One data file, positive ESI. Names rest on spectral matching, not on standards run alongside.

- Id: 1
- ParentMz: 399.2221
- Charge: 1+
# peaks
189.126, 100
86.098, 97 C5H12N+
211.104, 48 C5H15N4O5+
183.109, 42 C4H15N4O4+
173.092, 40 C7H13N2O3+
169.098, 30 C8H13N2O2+
72.084, 30
70.068, 27
324.180, 25 C17H26NO5+
285.075, 23
169.130, 15
317.188, 14
138.090, 14
181.042, 13
272.117, 13
84.045, 13 C4H6NO+
237.120, 12 C7H17N4O5+
116.069, 12
Composition C18H31N4O6+; not identified further. Another ion of the same compound would help confirm this. (p = 0.92). RT = 550 s

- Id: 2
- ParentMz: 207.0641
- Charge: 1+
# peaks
105.070, 100 C8H9+
133.065, 93 C9H9O+
77.039, 60 C6H5+
79.054, 45 C6H7+
103.055, 42 C8H7+
95.086, 41
67.056, 38
91.055, 26 C7H7+
161.062, 25
137.108, 23
65.039, 21 C5H5+
189.053, 18
107.048, 17 C7H7O+
115.052, 14
131.051, 13
51.026, 13
147.084, 12
119.090, 12
C11H11O4+; most likely C11H10O4 as [M+H]+. No structure assigned. (p = 0.92). RT = 558 s

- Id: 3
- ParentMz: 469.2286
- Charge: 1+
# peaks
245.114, 100 C10H17N2O5+
70.067, 23
469.233, 16 C21H33N4O8+ precursor
273.104, 5 C6H17N4O8+
86.099, 4
451.225, 3
148.061, 3
197.127, 3
322.169, 3
129.065, 3
374.181, 3
366.167, 2
C21H33N4O8+; most likely C21H32N4O8 as [M+H]+. No structure assigned. (p = 0.97). RT = 557 s.
Possible structures for C21H32N4O8 [M+H]+ (probability): CCC(C)C(NC(=O)C1CCC(=O)N1)C(=O)N1CCCC1C(=O)NC(CCC(=O)O)C(=O)O (in silico): 14%; something else: 86%

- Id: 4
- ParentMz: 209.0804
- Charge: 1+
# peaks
103.054, 100 C8H7+
131.049, 86 C9H7O+
77.039, 39 C6H5+
163.077, 13 C10H11O2+
107.049, 12 C7H7O+
135.045, 10 C8H7O2+
121.076, 9
51.025, 8
191.070, 8 C11H11O3+
79.056, 7
122.085, 7
102.048, 6
176.038, 6
123.086, 5
191.123, 4
125.077, 4
149.111, 4
147.038, 4
C11H13O4+; most likely C11H12O4 as [M+H]+. No structure assigned. (p = 0.92). RT = 549 s

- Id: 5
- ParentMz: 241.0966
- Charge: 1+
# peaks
223.087, 100 C14H11N2O+
181.076, 81 C12H9N2+ from *Cc1nccc2c1[nH]c1ccccc12
195.091, 65 C13H11N2+
154.065, 46 C11H8N+
167.061, 23 C11H7N2+ from *c1nccc2c1[nH]c1ccccc12
241.099, 22 C14H13N2O2+ precursor
127.055, 15
140.050, 13 C10H6N+
115.055, 12 C9H7+
153.059, 8
179.060, 7
169.076, 7 C11H9N2+ from *c1nccc2c1[nH]c1ccccc12
168.077, 5
128.050, 5
193.075, 4 C13H9N2+
182.083, 4
194.090, 3
126.045, 2
3-(9H-pyrido(3,4-b)indol-1-yl)propanoic acid, C14H12N2O2, [M+H]+, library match (level 2). SMILES O=C(O)CCc1nccc2c1[nH]c1ccccc12. RT = 553 s

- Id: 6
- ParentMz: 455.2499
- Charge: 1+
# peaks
227.104, 100 C10H15N2O4+
340.188, 91 C16H26N3O5+
455.248, 89 C21H35N4O7+ precursor
199.107, 49 C9H15N2O3+
70.066, 40 C4H8N+
229.152, 37
116.067, 23
417.100, 17
322.212, 16 C17H28N3O3+
387.060, 14
328.055, 14
303.057, 11
216.117, 9
137.063, 9
310.140, 7 C14H20N3O5+
197.126, 7 C5H17N4O4+
419.105, 6
86.098, 6 C5H12N+
C21H35N4O7+; most likely C21H34N4O7 as [M+H]+. No structure assigned. (p = 0.95). RT = 551 s.
Possible structures for C21H34N4O7 [M+H]+ (probability): CCC(C)C(NC(=O)C(CCC(=O)O)NC(=O)C1CCCN1)C(=O)N1CCCC1C(=O)O (in silico): 7%; CC(C)CC(NC(=O)C(CCC(=O)O)NC(=O)C1CCCN1)C(=O)N1CCCC1C(=O)O (in silico): 4%; something else: 89%

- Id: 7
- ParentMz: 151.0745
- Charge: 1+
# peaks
91.054, 100 C7H7+
65.040, 50 C5H5+
77.040, 39 C6H5+
79.055, 29 C6H7+
107.051, 15
119.047, 9
135.048, 6
105.072, 5
89.040, 5 C7H5+
51.024, 4
108.047, 3
81.069, 2
Composition C9H11O2+; not identified further. (p = 0.94). RT = 557 s

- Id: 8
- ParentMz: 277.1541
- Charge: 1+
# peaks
136.075, 100 C8H10NO+
120.081, 67 C8H10N+
107.050, 62 C7H7O+
204.136, 50
91.055, 35 C7H7+
86.098, 27 C5H12N+
277.154, 20 C15H21N2O3+ precursor
249.158, 19 C14H21N2O2+
84.045, 18 C4H6NO+
119.050, 17 C8H7O+
166.086, 15 C9H12NO2+
171.111, 14
77.041, 13
103.055, 11 C8H7+
232.130, 8
114.043, 7
135.069, 7
231.118, 7
Composition C15H21N2O3+; not identified further. Class: Carboxylic acids and derivatives. (p = 1.00). RT = 549 s.
Possible structures (probability): Cyclo(Tyr-Leu), CC(C)CC1NC(=O)C(Cc2ccc(O)cc2)NC1=O as [M+H]+: 21%; CCC(C)C1NC(=O)C(Cc2ccc(O)cc2)NC1=O as [M+H]+: 21%; H-Leu-Tyr-OH, CC(C)CC(N)C(=O)NC(Cc1ccc(O)cc1)C(=O)O as [M+H-H2O]+: 3%; something else: 55%

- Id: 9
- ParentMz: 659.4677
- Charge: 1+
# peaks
330.239, 100 C16H32N3O4+
199.146, 89 C10H19N2O2+
171.149, 70 C9H19N2O+
72.083, 15
231.173, 11
213.160, 8 C11H21N2O2+
185.164, 8 C10H21N2O+
312.229, 3
383.185, 2
132.102, 2
641.321, 2
Composition C32H63N6O8+; not identified further. (p = 1.00). RT = 554 s

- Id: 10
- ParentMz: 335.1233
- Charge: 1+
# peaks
178.085, 100 C10H12NO2+
132.081, 88 C9H10N+
289.119, 33 C15H17N2O4+
186.091, 30 C12H12NO+
130.067, 14
105.070, 10 C8H9+
243.108, 9
84.045, 9 C4H6NO+
271.109, 8 C15H15N2O3+
91.054, 8 C7H7+
117.061, 8
253.007, 4
317.118, 4
215.112, 4
115.053, 4
158.098, 4
142.048, 4
209.008, 4
C16H19N2O6+; most likely C16H18N2O6 as [M+H]+. No structure assigned. (p = 0.97). RT = 553 s

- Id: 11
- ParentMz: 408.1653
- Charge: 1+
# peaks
355.116, 100 C20H19O6+
313.108, 81 C18H17O5+
271.095, 30 C16H15O4+
281.084, 22
373.129, 18 C20H21O7+
253.081, 10
239.070, 10
298.092, 7 C13H16NO7+
211.080, 6 C7H15O7+
183.083, 5
238.061, 5
139.044, 4
256.063, 4
168.057, 4
165.054, 4
228.081, 3
283.094, 3
282.082, 3
C20H26NO8+; most likely C20H22O8 as [M+NH4]+. No structure assigned. (p = 0.95). RT = 557 s

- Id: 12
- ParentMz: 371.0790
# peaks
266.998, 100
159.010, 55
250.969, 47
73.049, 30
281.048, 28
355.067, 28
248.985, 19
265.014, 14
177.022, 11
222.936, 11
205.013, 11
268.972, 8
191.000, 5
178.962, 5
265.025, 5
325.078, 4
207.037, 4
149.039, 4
No confident match or formula. RT = 549 s

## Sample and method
Source given for the study: vinegar
MS platform: Agilent 5977B,  TripleTOF5600
Sample: material: commercial vinegar
Project: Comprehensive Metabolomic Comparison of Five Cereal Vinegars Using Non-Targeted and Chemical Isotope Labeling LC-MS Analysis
Tags: GC-MS, LC-MS
Repository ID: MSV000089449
